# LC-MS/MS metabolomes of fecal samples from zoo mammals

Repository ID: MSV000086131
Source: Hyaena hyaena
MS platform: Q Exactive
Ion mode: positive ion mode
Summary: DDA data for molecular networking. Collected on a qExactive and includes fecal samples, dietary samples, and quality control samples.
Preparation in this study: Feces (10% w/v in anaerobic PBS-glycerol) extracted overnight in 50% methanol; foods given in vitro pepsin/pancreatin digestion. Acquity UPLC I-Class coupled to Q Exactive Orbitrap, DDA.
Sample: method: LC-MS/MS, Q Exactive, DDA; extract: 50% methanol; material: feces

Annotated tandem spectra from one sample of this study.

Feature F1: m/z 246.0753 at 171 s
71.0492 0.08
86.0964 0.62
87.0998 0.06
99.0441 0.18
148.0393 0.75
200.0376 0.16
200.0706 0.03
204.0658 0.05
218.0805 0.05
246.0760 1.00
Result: Ion formula probably C13H12NO4+.

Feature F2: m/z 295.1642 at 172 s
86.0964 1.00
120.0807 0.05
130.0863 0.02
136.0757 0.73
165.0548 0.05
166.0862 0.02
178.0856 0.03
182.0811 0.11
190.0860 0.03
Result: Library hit: Ile-Tyr; C15H22N2O4; [M+H]+; CCC(C)C(N)C(=O)NC(Cc1ccc(O)cc1)C(=O)O. Isomers are not excluded. Belongs to Organic acids and derivatives > Carboxylic acids and derivatives.

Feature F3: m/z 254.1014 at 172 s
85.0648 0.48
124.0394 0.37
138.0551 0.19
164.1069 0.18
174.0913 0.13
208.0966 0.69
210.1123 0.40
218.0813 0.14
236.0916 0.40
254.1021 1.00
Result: C12H16NO5+; most likely C12H15NO5 as [M+H]+. No structure assigned.

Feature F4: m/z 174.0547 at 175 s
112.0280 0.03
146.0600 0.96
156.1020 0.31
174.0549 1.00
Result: C10H8NO2+; most likely C10H7NO2 as [M+H]+. No structure assigned.
Structure candidates for C10H7NO2 [M+H]+, most likely first: 2-quinolinecarboxylic acid, O=C(O)c1ccc2ccccc2n1 0.48; something else 0.52

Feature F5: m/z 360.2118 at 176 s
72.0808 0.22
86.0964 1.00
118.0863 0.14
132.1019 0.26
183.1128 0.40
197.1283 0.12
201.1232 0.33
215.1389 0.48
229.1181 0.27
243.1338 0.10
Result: C16H30N3O6+; most likely C16H29N3O6 as [M+H]+. No structure assigned.
Structure candidates for C16H29N3O6 [M+H]+, most likely first: Ile-Glu-Val, CCC(C)C(N)C(=O)NC(CCC(=O)O)C(=O)NC(C(=O)O)C(C)C 0.43; Leu-Glu-Val, CC(C)CC(N)C(=O)NC(CCC(=O)O)C(=O)NC(C(=O)O)C(C)C 0.09; something else 0.48

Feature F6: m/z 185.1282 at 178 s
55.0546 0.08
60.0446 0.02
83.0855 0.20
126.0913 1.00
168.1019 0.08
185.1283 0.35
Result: Fragment formulas: 168.1019 C9H14NO2+, 126.0913 C7H12NO+, 83.0855 C6H11+, 55.0546 C4H7+. The ion is C9H17N2O2+.

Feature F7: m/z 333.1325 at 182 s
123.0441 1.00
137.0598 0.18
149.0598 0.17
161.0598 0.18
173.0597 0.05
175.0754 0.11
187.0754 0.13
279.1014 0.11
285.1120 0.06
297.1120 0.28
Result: Fragments: 297.1120 C18H17O4+, 137.0598 C8H9O2+, 123.0441 C7H7O2+. The ion is C18H21O6+.

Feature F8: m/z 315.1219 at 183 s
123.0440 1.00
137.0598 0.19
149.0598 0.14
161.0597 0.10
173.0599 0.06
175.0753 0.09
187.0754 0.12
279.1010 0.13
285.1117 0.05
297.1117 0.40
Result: C18H19O5+; most likely C18H18O5 as [M+H]+. No structure assigned.

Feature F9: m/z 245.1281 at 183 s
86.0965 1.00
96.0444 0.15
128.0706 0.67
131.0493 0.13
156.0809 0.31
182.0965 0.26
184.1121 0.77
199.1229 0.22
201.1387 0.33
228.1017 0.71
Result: The ion is C14H17N2O2+. Class: Carboxylic acids and derivatives.

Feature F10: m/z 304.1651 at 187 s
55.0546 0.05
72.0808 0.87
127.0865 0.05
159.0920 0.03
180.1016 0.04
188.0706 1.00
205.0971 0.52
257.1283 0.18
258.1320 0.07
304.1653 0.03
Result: [M+H]+ of C16H21N3O3. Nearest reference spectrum Val-trp, CC(C)C(N)C(=O)NC(Cc1c[nH]c2ccccc12)C(=O)O; the fit is partial, so an isomer is as likely.

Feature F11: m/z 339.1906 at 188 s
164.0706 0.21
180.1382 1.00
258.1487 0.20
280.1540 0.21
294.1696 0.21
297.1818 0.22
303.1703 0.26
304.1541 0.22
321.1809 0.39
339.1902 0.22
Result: Ion formula probably C17H27N2O5+.

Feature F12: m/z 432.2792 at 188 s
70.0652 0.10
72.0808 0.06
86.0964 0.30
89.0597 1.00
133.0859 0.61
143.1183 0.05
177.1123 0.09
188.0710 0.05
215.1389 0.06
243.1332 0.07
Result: The ion is C18H42NO10+. Class: Organooxygen compounds.

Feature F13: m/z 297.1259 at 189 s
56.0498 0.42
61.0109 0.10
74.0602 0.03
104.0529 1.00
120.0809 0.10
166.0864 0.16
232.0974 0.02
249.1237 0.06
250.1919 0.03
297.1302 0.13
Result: [M+H]+ of H-Met-Phe-OH (C14H20N2O3S); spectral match. CSCCC(N)C(=O)NC(Cc1ccccc1)C(=O)O. Belongs to Organic acids and derivatives > Carboxylic acids and derivatives.

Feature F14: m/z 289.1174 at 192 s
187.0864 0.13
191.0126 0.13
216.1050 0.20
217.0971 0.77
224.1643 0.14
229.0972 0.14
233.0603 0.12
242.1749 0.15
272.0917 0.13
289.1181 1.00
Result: Fragments: 272.0917 C15H14NO4+, 229.0972 C13H13N2O2+, 217.0971 C12H13N2O2+, 187.0864 C11H11N2O+. C15H17N2O4+; most likely C15H16N2O4 as [M+H]+. No structure assigned.

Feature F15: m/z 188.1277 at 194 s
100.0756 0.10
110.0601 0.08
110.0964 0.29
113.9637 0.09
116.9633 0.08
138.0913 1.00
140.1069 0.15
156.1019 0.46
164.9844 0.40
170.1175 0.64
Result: C9H18NO3+; most likely C9H17NO3 as [M+H]+. No structure assigned.

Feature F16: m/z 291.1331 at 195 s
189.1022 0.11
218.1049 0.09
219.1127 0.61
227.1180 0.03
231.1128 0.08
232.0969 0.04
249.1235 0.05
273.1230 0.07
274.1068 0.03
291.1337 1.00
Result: The ion is C15H19N2O4+.

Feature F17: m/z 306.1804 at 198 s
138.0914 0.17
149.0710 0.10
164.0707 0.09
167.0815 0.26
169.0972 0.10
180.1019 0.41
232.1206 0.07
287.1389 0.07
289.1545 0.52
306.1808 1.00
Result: Assigned ions: 289.1545 C16H21N2O3+, 180.1019 C10H14NO2+, 167.0815 C8H11N2O2+. The ion is C16H24N3O3+.

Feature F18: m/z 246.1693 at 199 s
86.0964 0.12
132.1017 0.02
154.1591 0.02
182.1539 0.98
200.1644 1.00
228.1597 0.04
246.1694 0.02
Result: The ion is C12H24NO4+. Class: Carboxylic acids and derivatives.

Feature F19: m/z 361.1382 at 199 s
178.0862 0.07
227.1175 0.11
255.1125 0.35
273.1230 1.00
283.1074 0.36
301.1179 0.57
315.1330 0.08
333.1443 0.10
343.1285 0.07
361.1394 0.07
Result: Peaks explained: 301.1179 C16H17N2O4+, 283.1074 C16H15N2O3+, 273.1230 C15H17N2O3+. C18H21N2O6+; most likely C18H20N2O6 as [M+H]+. No structure assigned.
Structure candidates for C18H20N2O6 [M+H]+, most likely first: CC1=C(CCC(=O)O)C(=Cc2[nH]c(C=O)c(C)c2CCC(=O)O)NC1=O (in silico) 0.09; Cc1c(-c2[nH]c(C=O)c(CCC(=O)O)c2C)[nH]c(C=O)c1CCC(=O)O (in silico) 0.03; Cc1c(C=O)[nH]c(-c2[nH]c(C=O)c(C)c2CCC(=O)O)c1CCC(=O)O (in silico) 0.03; something else 0.85

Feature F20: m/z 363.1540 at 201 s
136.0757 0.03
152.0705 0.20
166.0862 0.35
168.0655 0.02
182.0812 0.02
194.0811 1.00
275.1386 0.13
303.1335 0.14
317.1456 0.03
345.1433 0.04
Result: Fragment formulas: 303.1335 C16H19N2O4+, 194.0811 C10H12NO3+, 166.0862 C9H12NO2+, 152.0705 C8H10NO2+. Ion formula probably C18H23N2O6+.

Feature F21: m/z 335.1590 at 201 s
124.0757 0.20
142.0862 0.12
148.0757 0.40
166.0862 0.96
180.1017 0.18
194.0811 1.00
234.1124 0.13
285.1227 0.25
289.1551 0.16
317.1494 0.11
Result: Assigned ions: 194.0811 C10H12NO3+, 166.0862 C9H12NO2+, 148.0757 C9H10NO+. The ion is C17H23N2O5+.

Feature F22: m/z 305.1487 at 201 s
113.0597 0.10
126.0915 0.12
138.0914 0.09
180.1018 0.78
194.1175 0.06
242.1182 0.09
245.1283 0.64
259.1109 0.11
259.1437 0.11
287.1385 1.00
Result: Peaks explained: 287.1385 C16H19N2O3+, 180.1018 C10H14NO2+. C16H21N2O4+; most likely C16H20N2O4 as [M+H]+. No structure assigned. Class: Pyrrolines.
Structure candidates for C16H20N2O4 [M+H]+, most likely first: CCC1=C(C=C2NC(=O)C(CCC(=O)O)=C2C)NC(=O)C1C 0.07; CCC1C(=O)NC(C=C2NC(=O)C(CCC(=O)O)=C2C)=C1C 0.07; something else 0.86

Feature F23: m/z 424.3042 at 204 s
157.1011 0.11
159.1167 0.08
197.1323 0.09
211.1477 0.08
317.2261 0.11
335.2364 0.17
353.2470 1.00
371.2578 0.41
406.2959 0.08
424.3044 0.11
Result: The ion is C24H42NO5+.

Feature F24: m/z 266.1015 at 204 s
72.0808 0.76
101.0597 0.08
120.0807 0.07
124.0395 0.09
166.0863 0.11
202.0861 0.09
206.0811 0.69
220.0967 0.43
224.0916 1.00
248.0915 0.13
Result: Main product ions: 224.0916 C11H14NO4+, 206.0811 C11H12NO3+, 72.0808 C4H10N+. C13H16NO5+; most likely C13H15NO5 as [M+H]+. No structure assigned.

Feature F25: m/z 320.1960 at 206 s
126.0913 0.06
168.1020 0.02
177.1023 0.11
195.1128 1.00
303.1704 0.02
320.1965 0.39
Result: Ion formula probably C17H26N3O3+. This ion alone may not settle the call.

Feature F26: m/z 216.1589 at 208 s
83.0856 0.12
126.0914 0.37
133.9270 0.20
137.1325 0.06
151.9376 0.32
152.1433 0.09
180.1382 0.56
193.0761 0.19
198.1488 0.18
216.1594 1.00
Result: Assigned ions: 198.1488 C11H20NO2+, 180.1382 C11H18NO+, 126.0914 C7H12NO+, 83.0856 C6H11+. The ion is C11H22NO3+.

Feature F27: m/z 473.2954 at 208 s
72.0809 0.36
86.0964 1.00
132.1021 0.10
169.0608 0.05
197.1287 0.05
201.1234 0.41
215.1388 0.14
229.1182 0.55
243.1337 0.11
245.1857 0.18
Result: The ion is C22H41N4O7+.

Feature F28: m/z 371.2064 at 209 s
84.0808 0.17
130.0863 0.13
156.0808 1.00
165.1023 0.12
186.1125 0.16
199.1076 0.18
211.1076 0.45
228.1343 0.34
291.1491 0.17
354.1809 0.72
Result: C20H27N4O3+; most likely C20H26N4O3 as [M+H]+. No structure assigned. Class: Carboxylic acids and derivatives.

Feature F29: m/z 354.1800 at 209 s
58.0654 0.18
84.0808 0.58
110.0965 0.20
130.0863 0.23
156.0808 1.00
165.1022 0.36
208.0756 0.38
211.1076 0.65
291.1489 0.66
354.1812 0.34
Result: Fragments: 291.1489 C19H19N2O+, 211.1076 C10H15N2O3+, 156.0808 C11H10N+, 84.0808 C5H10N+. Ion formula probably C20H24N3O3+. May be an in-source fragment of F28.

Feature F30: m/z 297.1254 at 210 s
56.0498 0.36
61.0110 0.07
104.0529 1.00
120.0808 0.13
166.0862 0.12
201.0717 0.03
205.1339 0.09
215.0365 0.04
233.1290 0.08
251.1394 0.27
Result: [M+H]+ of C14H20N2O3S. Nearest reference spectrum H-Met-Phe-OH, CSCCC(N)C(=O)NC(Cc1ccccc1)C(=O)O; the fit is partial, so an isomer is as likely. Class: Organic acids and derivatives > Carboxylic acids and derivatives.

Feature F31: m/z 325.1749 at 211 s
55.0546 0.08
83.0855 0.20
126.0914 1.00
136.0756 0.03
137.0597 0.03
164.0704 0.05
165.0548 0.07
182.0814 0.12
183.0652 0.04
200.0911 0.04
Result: Assigned ions: 126.0914 C7H12NO+, 83.0855 C6H11+. Ion formula probably C16H25N2O5+.

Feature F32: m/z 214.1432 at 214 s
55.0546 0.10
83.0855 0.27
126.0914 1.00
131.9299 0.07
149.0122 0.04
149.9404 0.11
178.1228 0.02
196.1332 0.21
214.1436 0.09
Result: The ion is C11H20NO3+.

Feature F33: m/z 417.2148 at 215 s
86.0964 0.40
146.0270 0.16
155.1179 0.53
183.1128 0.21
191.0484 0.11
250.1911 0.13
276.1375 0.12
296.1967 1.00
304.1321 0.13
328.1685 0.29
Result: The ion is C18H33N4O5S+.

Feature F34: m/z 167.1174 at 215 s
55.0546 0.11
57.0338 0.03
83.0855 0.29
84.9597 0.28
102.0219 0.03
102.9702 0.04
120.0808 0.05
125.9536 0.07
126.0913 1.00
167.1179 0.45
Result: The ion is C9H15N2O+.

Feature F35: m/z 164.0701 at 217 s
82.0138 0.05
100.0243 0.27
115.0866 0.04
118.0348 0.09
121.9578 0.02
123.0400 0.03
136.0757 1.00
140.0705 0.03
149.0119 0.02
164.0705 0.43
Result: The ion is C9H10NO2+. This ion alone may not settle the call.

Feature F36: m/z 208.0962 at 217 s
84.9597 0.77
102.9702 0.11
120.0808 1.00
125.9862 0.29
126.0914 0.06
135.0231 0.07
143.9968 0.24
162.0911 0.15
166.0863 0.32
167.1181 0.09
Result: [M+H]+ of C11H13NO3: N-acetylphenylalanine, CC(=O)NC(Cc1ccccc1)C(=O)O. Class: Carboxylic acids and derivatives.
Structure candidates for C11H13NO3 [M+H]+, most likely first: N-acetylphenylalanine, CC(=O)NC(Cc1ccccc1)C(=O)O 0.92; something else 0.08

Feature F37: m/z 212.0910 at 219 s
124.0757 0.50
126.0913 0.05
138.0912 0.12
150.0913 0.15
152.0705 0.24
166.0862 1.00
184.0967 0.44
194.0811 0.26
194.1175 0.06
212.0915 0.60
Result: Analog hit: N-Benzyloxycarbonylglycine | O=C(O)CNC(=O)OCc1ccccc1 | [M+H]+ | delta +2.0157 | +H2. (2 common, 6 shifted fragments) Formula C10H13NO4, [M+H]+. Treat the relationship as a lead only.

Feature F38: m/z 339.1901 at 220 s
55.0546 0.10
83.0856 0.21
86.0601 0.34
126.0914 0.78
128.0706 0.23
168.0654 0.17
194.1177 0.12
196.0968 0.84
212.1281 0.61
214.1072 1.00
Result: Ion formula probably C17H27N2O5+. This ion alone may not settle the call.
